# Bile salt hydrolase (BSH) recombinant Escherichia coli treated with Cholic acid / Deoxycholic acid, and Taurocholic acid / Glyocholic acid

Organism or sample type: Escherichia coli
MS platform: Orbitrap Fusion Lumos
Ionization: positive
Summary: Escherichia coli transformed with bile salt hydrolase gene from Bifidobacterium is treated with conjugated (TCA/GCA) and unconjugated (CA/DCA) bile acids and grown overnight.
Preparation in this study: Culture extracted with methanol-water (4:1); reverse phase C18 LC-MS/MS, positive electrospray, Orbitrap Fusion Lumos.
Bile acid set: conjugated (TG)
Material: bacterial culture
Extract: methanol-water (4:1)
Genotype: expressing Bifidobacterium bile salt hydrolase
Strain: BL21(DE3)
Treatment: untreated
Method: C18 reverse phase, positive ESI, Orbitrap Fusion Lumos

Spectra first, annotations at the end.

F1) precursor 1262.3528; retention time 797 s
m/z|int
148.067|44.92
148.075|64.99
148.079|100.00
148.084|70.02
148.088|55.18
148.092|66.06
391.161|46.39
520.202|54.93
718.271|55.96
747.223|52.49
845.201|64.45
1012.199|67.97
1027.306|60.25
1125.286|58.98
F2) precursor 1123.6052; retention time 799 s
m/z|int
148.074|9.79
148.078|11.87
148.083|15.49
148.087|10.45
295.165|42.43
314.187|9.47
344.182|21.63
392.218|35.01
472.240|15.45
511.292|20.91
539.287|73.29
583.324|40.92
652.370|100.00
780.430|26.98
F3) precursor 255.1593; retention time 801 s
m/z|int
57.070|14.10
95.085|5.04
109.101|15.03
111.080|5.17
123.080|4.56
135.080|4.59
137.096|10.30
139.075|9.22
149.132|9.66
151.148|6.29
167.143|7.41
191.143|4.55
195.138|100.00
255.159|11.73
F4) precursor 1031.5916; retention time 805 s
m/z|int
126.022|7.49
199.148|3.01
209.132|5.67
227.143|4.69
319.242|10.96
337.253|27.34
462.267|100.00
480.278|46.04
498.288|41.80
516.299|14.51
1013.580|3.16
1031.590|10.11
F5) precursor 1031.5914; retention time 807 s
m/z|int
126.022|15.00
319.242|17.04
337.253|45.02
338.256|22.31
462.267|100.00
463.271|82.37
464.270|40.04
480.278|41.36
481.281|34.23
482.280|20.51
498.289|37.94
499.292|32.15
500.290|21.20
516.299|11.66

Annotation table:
F1 (1262.3528): No annotation.
F2 (1123.6052): No annotation.
F3 (255.1593): The ion is C14H23O4+. Estimated probability 0.99.
F4 (1031.5916): The ion is C52H91N2O14S2+.
F5 (1031.5914): The ion is C52H91N2O14S2+.
